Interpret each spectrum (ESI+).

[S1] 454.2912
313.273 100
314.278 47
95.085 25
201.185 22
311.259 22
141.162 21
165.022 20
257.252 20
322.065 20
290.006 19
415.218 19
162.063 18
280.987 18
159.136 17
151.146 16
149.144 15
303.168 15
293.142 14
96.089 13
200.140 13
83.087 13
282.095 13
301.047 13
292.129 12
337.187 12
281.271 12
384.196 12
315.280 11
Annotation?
lysophosphatidylethanolamine; LPE 16:0; C21H44NO7P; [M+H]+. tR 6.5 min.
Fragment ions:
- 95.085 C7H11+
- 201.185 C12H25O2+
- 311.259 C19H35O3+
- 313.273 C19H37O3+

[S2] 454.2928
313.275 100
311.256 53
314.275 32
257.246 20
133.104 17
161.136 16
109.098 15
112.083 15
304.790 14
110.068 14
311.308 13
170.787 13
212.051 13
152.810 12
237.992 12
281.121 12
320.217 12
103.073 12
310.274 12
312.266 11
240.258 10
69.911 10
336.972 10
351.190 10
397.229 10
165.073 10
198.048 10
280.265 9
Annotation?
lysophosphatidylethanolamine; LPE 16:0; C21H44NO7P; [M+H]+. The spectrum gives chain length, not branching or attachment site. tR 6.6 min.
Fragment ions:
- 257.246 C16H33O2+
- 280.265 C18H34NO+
- 310.274 C19H36NO2+
- 311.256 C19H35O3+
- 313.275 C19H37O3+

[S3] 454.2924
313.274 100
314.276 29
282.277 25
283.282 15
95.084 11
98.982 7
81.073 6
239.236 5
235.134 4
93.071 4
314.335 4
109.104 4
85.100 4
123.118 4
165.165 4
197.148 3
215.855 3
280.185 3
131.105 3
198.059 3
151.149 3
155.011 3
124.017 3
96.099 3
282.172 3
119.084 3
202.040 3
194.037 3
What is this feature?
Fragments are those of a lysophosphatidylethanolamine. Mass fits LPE 16:0, C21H44NO7P, as [M+H]+. tR 6.6 min.
Fragment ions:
- 235.134 C14H19O3+
- 239.236 C16H31O+
- 282.277 C18H36NO+
- 313.274 C19H37O3+

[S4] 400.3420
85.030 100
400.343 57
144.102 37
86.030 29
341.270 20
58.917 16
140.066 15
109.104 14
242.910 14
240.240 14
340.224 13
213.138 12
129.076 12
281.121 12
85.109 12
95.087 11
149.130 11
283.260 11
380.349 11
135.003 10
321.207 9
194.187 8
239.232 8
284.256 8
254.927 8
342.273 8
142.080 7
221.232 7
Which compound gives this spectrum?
CAR 16:0, C23H45NO4, [M+H]+; acylcarnitine by its class-specific fragments. tR 7.1 min.
Fragment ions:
- 95.087 C7H11+
- 144.102 C7H14NO2+
- 284.256 C17H34NO2+
- 341.270 C20H37O4+
- 400.343 precursor

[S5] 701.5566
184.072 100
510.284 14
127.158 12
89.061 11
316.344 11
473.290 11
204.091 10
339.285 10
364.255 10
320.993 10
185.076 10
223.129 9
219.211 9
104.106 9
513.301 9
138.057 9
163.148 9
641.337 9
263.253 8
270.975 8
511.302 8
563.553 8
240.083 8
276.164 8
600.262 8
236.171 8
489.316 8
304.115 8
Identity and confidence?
[M+H]+ of SM 34:2;O2, C39H77N2O6P (rule-based lipid annotation). tR 7.6 min.
Fragment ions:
- 104.106 C5H14NO+
- 163.148 C12H19+
- 184.072 C5H15NO4P+
- 219.211 C16H27+
- 473.290 C24H44NO6P+•
- 563.553 C36H71N2O2+

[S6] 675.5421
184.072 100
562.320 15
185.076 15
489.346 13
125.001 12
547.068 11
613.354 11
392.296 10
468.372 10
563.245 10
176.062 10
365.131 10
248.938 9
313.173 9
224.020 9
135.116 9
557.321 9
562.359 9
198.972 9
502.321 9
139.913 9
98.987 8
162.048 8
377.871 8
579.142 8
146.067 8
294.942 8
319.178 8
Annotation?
Lipid: SM 32:1;O2 (C37H75N2O6P, [M+H]+). tR 7.8 min.
Fragment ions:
- 135.116 C10H15+
- 489.346 C25H50N2O5P+

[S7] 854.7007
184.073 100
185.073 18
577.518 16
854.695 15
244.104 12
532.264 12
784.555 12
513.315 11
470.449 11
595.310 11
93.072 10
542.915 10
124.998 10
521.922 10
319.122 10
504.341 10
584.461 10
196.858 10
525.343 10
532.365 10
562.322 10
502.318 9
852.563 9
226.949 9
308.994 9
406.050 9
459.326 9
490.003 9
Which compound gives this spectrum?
ether phosphatidylcholine; PC O-42:3; C50H96NO7P; [M+H]+. tR 7.9 min.
Fragment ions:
- 184.073 C5H15NO4P+
- 577.518 C37H69O4+
- 584.461 C30H67NO7P+
- 854.695 precursor

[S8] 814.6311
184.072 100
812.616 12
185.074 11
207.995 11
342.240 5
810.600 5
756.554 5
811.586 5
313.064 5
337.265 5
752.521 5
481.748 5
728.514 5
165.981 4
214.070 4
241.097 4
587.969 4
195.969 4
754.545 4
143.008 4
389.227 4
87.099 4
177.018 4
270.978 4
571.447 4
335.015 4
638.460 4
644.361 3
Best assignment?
[M+H]+ of PC 38:2, C46H88NO8P (rule-based lipid annotation). tR 8.1 min.
Fragment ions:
- 184.072 C5H15NO4P+
- 214.070 C9H12NO5+
- 342.240 C15H37NO5P+
- 756.554 C42H79NO8P+

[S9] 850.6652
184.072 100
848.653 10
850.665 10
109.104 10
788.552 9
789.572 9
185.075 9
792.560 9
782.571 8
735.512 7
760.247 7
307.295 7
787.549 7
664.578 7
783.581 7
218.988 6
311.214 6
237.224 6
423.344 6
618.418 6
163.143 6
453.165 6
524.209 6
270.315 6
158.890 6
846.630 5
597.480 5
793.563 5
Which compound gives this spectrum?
ether phosphatidylcholine; PC O-42:5; C50H92NO7P; [M+H]+. Sum composition; the individual chains are not resolved. tR 9.1 min.
Fragment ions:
- 184.072 C5H15NO4P+
- 270.315 C18H40N+
- 664.578 C41H79NO3P+
- 850.665 precursor

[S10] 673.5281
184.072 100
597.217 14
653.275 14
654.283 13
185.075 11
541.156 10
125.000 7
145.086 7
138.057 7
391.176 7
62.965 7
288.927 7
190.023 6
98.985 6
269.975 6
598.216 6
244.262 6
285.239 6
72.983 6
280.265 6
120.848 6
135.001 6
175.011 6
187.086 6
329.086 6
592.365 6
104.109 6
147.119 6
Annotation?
sphingomyelin; SM 32:2;O2; C37H73N2O6P; [M+H]+. tR 9.2 min.
Fragment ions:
- 98.985 H4O4P+
- 125.000 C2H6O4P+
- 145.086 C7H13O3+
- 184.072 C5H15NO4P+
- 187.086 C11H11N2O+
- 244.262 C15H34NO+
- 280.265 C18H34NO+

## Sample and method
Source: Homo sapiens
Acquired on: maXis
Preparation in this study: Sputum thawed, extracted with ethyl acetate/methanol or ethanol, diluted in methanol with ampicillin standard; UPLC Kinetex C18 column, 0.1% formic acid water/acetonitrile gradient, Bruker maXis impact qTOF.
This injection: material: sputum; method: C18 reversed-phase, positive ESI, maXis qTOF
Data set: Cross Sectional CF Sputum Samples
Keywords: cystic fibrosis, sputum
